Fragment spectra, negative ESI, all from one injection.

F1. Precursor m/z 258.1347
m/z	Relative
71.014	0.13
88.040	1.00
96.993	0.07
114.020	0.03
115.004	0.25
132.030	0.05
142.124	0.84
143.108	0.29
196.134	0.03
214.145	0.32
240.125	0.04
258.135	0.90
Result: The ion is C12H20NO5-. Estimated probability 1.00. Energy setting: 27.5.
Assigned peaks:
- m/z 71.014 C3H3O2-
- m/z 88.040 C3H6NO2-
- m/z 96.993 C4HO3-
- m/z 115.004 C4H3O4-
- m/z 132.030 C4H6NO4-
- m/z 142.124 C8H16NO-
- m/z 143.108 C8H15O2-
- m/z 214.145 C11H20NO3- (CO2 lost)
- m/z 258.135 precursor

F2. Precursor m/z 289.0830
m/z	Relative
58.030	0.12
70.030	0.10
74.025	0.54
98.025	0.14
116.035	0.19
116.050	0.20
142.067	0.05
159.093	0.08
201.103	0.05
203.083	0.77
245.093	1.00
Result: The ion is C14H13N2O5-. Estimated probability 1.00. Energy setting: 27.5.
Assigned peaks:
- m/z 58.030 C2H4NO-
- m/z 70.030 C3H4NO-
- m/z 74.025 C2H4NO2-
- m/z 98.025 C4H4NO2-
- m/z 116.035 C4H6NO3-
- m/z 116.050 C8H6N-
- m/z 142.067 C10H8N-
- m/z 159.093 C10H11N2-
- m/z 201.103 C12H13N2O- (C2O4 lost)
- m/z 203.083 C11H11N2O2- (C3H2O3 lost)
- m/z 245.093 C13H13N2O3- (CO2 lost)

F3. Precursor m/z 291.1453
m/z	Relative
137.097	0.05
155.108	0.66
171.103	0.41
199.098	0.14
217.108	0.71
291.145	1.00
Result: The ion is C13H23O7-. Class: Hydroxy acids and derivatives. Estimated probability 1.00. Energy setting: 27.5.
Assigned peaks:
- m/z 137.097 C9H13O-
- m/z 155.108 C9H15O2-
- m/z 171.103 C9H15O3-
- m/z 199.098 C10H15O4- (C3H8O3 lost)
- m/z 217.108 C10H17O5- (C3H6O2 lost)
- m/z 291.145 precursor

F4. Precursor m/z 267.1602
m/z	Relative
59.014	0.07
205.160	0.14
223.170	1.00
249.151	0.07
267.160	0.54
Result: C15H23O4-; most likely C15H24O4 as [M-H]-. No structure assigned. Estimated probability 0.99. Energy setting: 27.5.
Assigned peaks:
- m/z 59.014 C2H3O2-
- m/z 205.160 C14H21O- (CH2O3 lost)
- m/z 223.170 C14H23O2- (CO2 lost)
- m/z 249.151 C15H21O3- (H2O lost)
- m/z 267.160 precursor

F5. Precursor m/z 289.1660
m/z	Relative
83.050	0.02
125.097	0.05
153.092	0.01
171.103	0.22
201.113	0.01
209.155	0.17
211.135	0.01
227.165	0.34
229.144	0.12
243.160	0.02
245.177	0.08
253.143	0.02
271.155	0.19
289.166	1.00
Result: The ion is C14H25O6-. Estimated probability 1.00. Energy setting: 27.5.
Assigned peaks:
- m/z 83.050 C5H7O-
- m/z 125.097 C8H13O-
- m/z 171.103 C9H15O3-
- m/z 209.155 C13H21O2- (CH4O4 lost)
- m/z 227.165 C13H23O3- (CH2O3 lost)
- m/z 229.144 C12H21O4- (C2H4O2 lost)
- m/z 243.160 C13H23O4- (CH2O2 lost)
- m/z 245.177 C13H25O4- (CO2 lost)
- m/z 271.155 C14H23O5- (H2O lost)
- m/z 289.166 precursor

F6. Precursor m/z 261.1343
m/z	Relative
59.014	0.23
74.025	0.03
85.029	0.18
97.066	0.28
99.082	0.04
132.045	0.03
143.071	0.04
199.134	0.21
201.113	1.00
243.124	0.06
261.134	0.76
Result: The ion is C12H21O6-. Estimated probability 1.00. Energy setting: 27.5.
Assigned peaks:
- m/z 59.014 C2H3O2-
- m/z 85.029 C4H5O2-
- m/z 97.066 C6H9O-
- m/z 143.071 C7H11O3-
- m/z 199.134 C11H19O3- (CH2O3 lost)
- m/z 201.113 C10H17O4- (C2H4O2 lost)
- m/z 243.124 C12H19O5- (H2O lost)
- m/z 261.134 precursor

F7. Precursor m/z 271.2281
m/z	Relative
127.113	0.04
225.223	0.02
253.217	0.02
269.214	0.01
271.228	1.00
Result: The ion is C16H31O3-. Estimated probability 1.00. Energy setting: 27.5.
Assigned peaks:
- m/z 127.113 C8H15O-
- m/z 225.223 C15H29O- (CH2O2 lost)
- m/z 253.217 C16H29O2- (H2O lost)
- m/z 271.228 precursor

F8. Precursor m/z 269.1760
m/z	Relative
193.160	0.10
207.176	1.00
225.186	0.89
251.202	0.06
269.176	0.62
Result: C15H25O4-; most likely C15H26O4 as [M-H]-. No structure assigned. Estimated probability 0.94. Energy setting: 27.5.
Assigned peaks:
- m/z 193.160 C13H21O- (C2H4O3 lost)
- m/z 207.176 C14H23O- (CH2O3 lost)
- m/z 225.186 C14H25O2- (CO2 lost)
- m/z 269.176 precursor

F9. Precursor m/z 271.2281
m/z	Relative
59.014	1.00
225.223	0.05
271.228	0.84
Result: The ion is C16H31O3-. Estimated probability 0.96. Energy setting: 27.5.
Assigned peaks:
- m/z 59.014 C2H3O2-
- m/z 225.223 C15H29O- (CH2O2 lost)
- m/z 271.228 precursor

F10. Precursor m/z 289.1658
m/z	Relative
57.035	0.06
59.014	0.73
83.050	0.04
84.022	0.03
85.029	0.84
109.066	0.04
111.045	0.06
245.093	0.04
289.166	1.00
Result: The ion is C14H25O6-. Estimated probability 1.00. Energy setting: 27.5.
Assigned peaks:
- m/z 57.035 C3H5O-
- m/z 59.014 C2H3O2-
- m/z 83.050 C5H7O-
- m/z 85.029 C4H5O2-
- m/z 109.066 C7H9O-
- m/z 111.045 C6H7O2-
- m/z 289.166 precursor

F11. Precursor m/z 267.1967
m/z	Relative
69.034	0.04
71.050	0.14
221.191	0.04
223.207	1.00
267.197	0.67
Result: C16H27O3-; most likely C16H28O3 as [M-H]-. No structure assigned. Estimated probability 0.98. Energy setting: 27.5.
Assigned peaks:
- m/z 71.050 C4H7O-
- m/z 223.207 C15H27O- (CO2 lost)
- m/z 267.197 precursor

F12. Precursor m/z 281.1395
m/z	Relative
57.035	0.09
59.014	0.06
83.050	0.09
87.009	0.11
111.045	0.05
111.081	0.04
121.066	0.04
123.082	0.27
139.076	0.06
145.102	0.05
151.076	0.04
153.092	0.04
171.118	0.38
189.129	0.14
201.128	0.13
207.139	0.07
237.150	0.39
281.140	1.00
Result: C15H21O5-; most likely C15H22O5 as [M-H]-. No structure assigned. Estimated probability 0.97. Energy setting: 27.5.
Chance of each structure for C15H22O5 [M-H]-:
- 39% CC(C=CC1(O)C2(C)COC1(C)CC(O)C2)=CC(=O)O
- 6% CC1(CO)CC2C(O)C3COC(=O)C3=CC(C)(O)C2C1
- 55% other
Assigned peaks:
- m/z 57.035 C3H5O-
- m/z 59.014 C2H3O2-
- m/z 83.050 C5H7O-
- m/z 87.009 C3H3O3-
- m/z 111.045 C6H7O2-
- m/z 111.081 C7H11O-
- m/z 121.066 C8H9O-
- m/z 123.082 C8H11O-
- m/z 139.076 C8H11O2-
- m/z 145.102 C11H13-
- m/z 151.076 C9H11O2-
- m/z 153.092 C9H13O2-
- m/z 171.118 C13H15-
- m/z 189.129 C13H17O- (C2H4O4 lost)
- m/z 201.128 C14H17O- (CH4O4 lost)
- m/z 207.139 C13H19O2- (C2H2O3 lost)
- m/z 237.150 C14H21O3- (CO2 lost)
- m/z 281.140 precursor

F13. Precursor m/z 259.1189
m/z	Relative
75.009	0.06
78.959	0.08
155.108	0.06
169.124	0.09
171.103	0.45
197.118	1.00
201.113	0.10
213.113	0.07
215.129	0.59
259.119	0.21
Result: The ion is C12H19O6-. Estimated probability 1.00. Energy setting: 27.5.
Assigned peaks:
- m/z 75.009 C2H3O3-
- m/z 155.108 C9H15O2-
- m/z 169.124 C10H17O2- (C2H2O4 lost)
- m/z 171.103 C9H15O3- (C3H4O3 lost)
- m/z 197.118 C11H17O3- (CH2O3 lost)
- m/z 201.113 C10H17O4- (C2H2O2 lost)
- m/z 213.113 C11H17O4- (CH2O2 lost)
- m/z 215.129 C11H19O4- (CO2 lost)
- m/z 259.119 precursor

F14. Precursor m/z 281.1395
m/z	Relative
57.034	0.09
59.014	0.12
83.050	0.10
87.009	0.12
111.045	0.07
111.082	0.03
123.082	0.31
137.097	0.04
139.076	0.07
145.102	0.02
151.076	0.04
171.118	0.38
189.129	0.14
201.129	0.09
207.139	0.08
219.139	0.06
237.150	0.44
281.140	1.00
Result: C15H21O5-; most likely C15H22O5 as [M-H]-. No structure assigned. Estimated probability 0.99. Energy setting: 27.5.
Chance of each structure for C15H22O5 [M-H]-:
- 43% CC(C=CC1(O)C2(C)COC1(C)CC(O)C2)=CC(=O)O
- 9% CC(C=CC1CC2(CO2)CC(CC(=O)O)O1)=CCCO
- 48% other
Assigned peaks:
- m/z 57.034 C3H5O-
- m/z 59.014 C2H3O2-
- m/z 83.050 C5H7O-
- m/z 87.009 C3H3O3-
- m/z 111.045 C6H7O2-
- m/z 111.082 C7H11O-
- m/z 123.082 C8H11O-
- m/z 137.097 C9H13O-
- m/z 139.076 C8H11O2-
- m/z 145.102 C11H13-
- m/z 151.076 C9H11O2-
- m/z 171.118 C13H15-
- m/z 189.129 C13H17O- (C2H4O4 lost)
- m/z 201.129 C14H17O- (CH4O4 lost)
- m/z 207.139 C13H19O2- (C2H2O3 lost)
- m/z 219.139 C14H19O2- (CH2O3 lost)
- m/z 237.150 C14H21O3- (CO2 lost)
- m/z 281.140 precursor

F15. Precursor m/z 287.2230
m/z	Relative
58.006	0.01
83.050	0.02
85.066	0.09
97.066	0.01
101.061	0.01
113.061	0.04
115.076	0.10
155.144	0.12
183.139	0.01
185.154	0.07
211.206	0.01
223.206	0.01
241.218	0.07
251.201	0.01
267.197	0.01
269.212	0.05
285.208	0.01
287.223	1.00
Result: The ion is C16H31O4-. Estimated probability 1.00. Energy setting: 27.5.
Assigned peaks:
- m/z 83.050 C5H7O-
- m/z 85.066 C5H9O-
- m/z 97.066 C6H9O-
- m/z 101.061 C5H9O2-
- m/z 113.061 C6H9O2-
- m/z 115.076 C6H11O2-
- m/z 155.144 C10H19O-
- m/z 183.139 C11H19O2-
- m/z 185.154 C11H21O2-
- m/z 211.206 C14H27O- (C2H4O3 lost)
- m/z 241.218 C15H29O2- (CH2O2 lost)
- m/z 287.223 precursor

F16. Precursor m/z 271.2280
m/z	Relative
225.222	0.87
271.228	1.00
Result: The ion is C16H31O3-. Estimated probability 1.00. Energy setting: 27.5.
Assigned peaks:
- m/z 225.222 C15H29O- (CH2O2 lost)
- m/z 271.228 precursor

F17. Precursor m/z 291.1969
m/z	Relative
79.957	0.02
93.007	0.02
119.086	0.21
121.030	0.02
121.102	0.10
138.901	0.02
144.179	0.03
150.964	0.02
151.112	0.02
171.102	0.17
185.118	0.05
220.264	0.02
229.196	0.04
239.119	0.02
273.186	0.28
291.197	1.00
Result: The ion is C18H27O3-. Estimated probability 1.00. Energy setting: 27.5.
Assigned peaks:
- m/z 119.086 C9H11-
- m/z 121.030 C7H5O2-
- m/z 121.102 C9H13-
- m/z 151.112 C10H15O-
- m/z 171.102 C9H15O3-
- m/z 185.118 C10H17O3-
- m/z 229.196 C17H25- (CH2O3 lost)
- m/z 273.186 C18H25O2- (H2O lost)
- m/z 291.197 precursor

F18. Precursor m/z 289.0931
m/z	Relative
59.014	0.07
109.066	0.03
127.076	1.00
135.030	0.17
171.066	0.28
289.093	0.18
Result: C12H17O8-; most likely C12H18O8 as [M-H]-. No structure assigned. Estimated probability 0.70. Energy setting: 27.5.
Chance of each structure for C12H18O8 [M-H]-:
- 10% Octane-1,3,5,7-Tetracarboxylic Acid, CC(CC(CC(CCC(=O)O)C(=O)O)C(=O)O)C(=O)O
- 5% CCC(C)C(CC(=O)O)(OC(=O)CCC(=O)O)C(=O)O (in silico)
- 85% other
Assigned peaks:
- m/z 59.014 C2H3O2-
- m/z 127.076 C7H11O2-
- m/z 135.030 C4H7O5-
- m/z 171.066 C8H11O4-
- m/z 289.093 precursor

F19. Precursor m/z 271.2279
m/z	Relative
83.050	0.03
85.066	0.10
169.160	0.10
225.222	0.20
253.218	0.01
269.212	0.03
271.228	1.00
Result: The ion is C16H31O3-. Estimated probability 1.00. Energy setting: 27.5.
Assigned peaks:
- m/z 83.050 C5H7O-
- m/z 85.066 C5H9O-
- m/z 169.160 C11H21O-
- m/z 225.222 C15H29O- (CH2O2 lost)
- m/z 253.218 C16H29O2- (H2O lost)
- m/z 271.228 precursor

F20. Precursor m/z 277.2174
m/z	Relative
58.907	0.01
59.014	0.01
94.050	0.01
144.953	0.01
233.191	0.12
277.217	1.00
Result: The ion is C18H29O2-. Estimated probability 1.00. Energy setting: 27.5.
Assigned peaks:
- m/z 59.014 C2H3O2-
- m/z 233.191 C16H25O- (C2H4O lost)
- m/z 277.217 precursor

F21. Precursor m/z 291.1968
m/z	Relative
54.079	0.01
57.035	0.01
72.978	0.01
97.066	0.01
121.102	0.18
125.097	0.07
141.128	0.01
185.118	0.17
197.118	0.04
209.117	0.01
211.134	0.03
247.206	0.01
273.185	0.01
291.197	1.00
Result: The ion is C18H27O3-. Class: Fatty Acyls. Estimated probability 1.00. Energy setting: 27.5.
Assigned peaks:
- m/z 57.035 C3H5O-
- m/z 97.066 C6H9O-
- m/z 121.102 C9H13-
- m/z 125.097 C8H13O-
- m/z 141.128 C9H17O-
- m/z 185.118 C10H17O3-
- m/z 197.118 C11H17O3- (C7H10 lost)
- m/z 211.134 C12H19O3- (C6H8 lost)
- m/z 247.206 C17H27O- (CO2 lost)
- m/z 291.197 precursor

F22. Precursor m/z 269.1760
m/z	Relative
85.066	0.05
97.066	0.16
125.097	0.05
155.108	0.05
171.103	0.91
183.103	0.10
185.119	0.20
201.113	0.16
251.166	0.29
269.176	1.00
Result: C15H25O4-; most likely C15H26O4 as [M-H]-. No structure assigned. Estimated probability 0.89. Energy setting: 27.5.
Assigned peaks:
- m/z 85.066 C5H9O-
- m/z 97.066 C6H9O-
- m/z 125.097 C8H13O-
- m/z 155.108 C9H15O2-
- m/z 171.103 C9H15O3- (C6H10O lost)
- m/z 183.103 C10H15O3- (C5H10O lost)
- m/z 185.119 C10H17O3- (C5H8O lost)
- m/z 201.113 C10H17O4- (C5H8 lost)
- m/z 251.166 C15H23O3- (H2O lost)
- m/z 269.176 precursor

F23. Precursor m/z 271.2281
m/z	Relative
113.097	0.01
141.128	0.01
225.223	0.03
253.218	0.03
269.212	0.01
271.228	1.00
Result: The ion is C16H31O3-. Estimated probability 1.00. Energy setting: 27.5.
Assigned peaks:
- m/z 113.097 C7H13O-
- m/z 141.128 C9H17O-
- m/z 225.223 C15H29O- (CH2O2 lost)
- m/z 253.218 C16H29O2- (H2O lost)
- m/z 271.228 precursor

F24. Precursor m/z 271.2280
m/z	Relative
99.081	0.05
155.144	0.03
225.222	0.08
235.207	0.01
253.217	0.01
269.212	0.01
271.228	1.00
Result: The ion is C16H31O3-. Estimated probability 1.00. Energy setting: 27.5.
Assigned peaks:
- m/z 99.081 C6H11O-
- m/z 155.144 C10H19O-
- m/z 225.222 C15H29O- (CH2O2 lost)
- m/z 235.207 C16H27O- (2 H2O lost)
- m/z 271.228 precursor

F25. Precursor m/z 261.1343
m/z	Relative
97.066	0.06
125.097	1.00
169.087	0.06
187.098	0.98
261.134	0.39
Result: The ion is C12H21O6-. Estimated probability 1.00. Energy setting: 27.5.
Assigned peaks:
- m/z 97.066 C6H9O-
- m/z 125.097 C8H13O-
- m/z 169.087 C9H13O3- (C3H8O3 lost)
- m/z 187.098 C9H15O4- (C3H6O2 lost)
- m/z 261.134 precursor

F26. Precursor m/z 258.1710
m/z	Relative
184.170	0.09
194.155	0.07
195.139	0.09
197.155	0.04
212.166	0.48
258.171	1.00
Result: The ion is C13H24NO4-. Estimated probability 0.99. Energy setting: 27.5.
Assigned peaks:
- m/z 184.170 C11H22NO- (C2H2O3 lost)
- m/z 194.155 C12H20NO- (CH2O2 + H2O lost)
- m/z 195.139 C12H19O2- (CH5NO2 lost)
- m/z 197.155 C12H21O2- (CH3NO2 lost)
- m/z 212.166 C12H22NO2- (CH2O2 lost)
- m/z 258.171 precursor

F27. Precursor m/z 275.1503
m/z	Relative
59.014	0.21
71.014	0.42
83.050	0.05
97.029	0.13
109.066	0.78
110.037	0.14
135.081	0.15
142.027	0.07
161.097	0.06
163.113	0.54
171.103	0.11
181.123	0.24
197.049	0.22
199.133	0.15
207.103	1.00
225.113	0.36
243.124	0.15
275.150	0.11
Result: C13H23O6-; most likely C13H24O6 as [M-H]-. No structure assigned. Estimated probability 0.95. Energy setting: 27.5.
Assigned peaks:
- m/z 59.014 C2H3O2-
- m/z 71.014 C3H3O2-
- m/z 83.050 C5H7O-
- m/z 97.029 C5H5O2-
- m/z 109.066 C7H9O-
- m/z 110.037 C6H6O2-•
- m/z 135.081 C9H11O-
- m/z 161.097 C11H13O-
- m/z 163.113 C11H15O-
- m/z 171.103 C9H15O3-
- m/z 181.123 C11H17O2- (C2H6O4 lost)
- m/z 199.133 C11H19O3- (C2H4O3 lost)
- m/z 207.103 C12H15O3- (CH8O3 lost)
- m/z 225.113 C12H17O4- (CH6O2 lost)
- m/z 243.124 C12H19O5- (CH4O lost)
- m/z 275.150 precursor

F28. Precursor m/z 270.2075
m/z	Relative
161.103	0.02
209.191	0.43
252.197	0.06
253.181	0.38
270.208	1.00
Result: C15H28NO3-; most likely C15H29NO3 as [M-H]-. No structure assigned. Class: Fatty Acyls. Estimated probability 0.99. Energy setting: 27.5.
Chance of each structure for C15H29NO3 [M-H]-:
- 20% 15-amino-15-oxopentadecanoic acid, NC(=O)CCCCCCCCCCCCCC(=O)O (in silico)
- 80% other
Assigned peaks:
- m/z 209.191 C14H25O- (CH3NO2 lost)
- m/z 252.197 C15H26NO2- (H2O lost)
- m/z 253.181 C15H25O3- (NH3 lost)
- m/z 270.208 precursor

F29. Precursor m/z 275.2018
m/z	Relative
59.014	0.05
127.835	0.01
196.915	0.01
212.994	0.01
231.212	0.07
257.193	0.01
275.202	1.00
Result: The ion is C18H27O2-. Estimated probability 1.00. Energy setting: 27.5.
Assigned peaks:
- m/z 59.014 C2H3O2-
- m/z 231.212 C17H27- (CO2 lost)
- m/z 275.202 precursor

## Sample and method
Source given for the study: Astragalus membranaceus
Mass spectrometer: Q Exactive
Title: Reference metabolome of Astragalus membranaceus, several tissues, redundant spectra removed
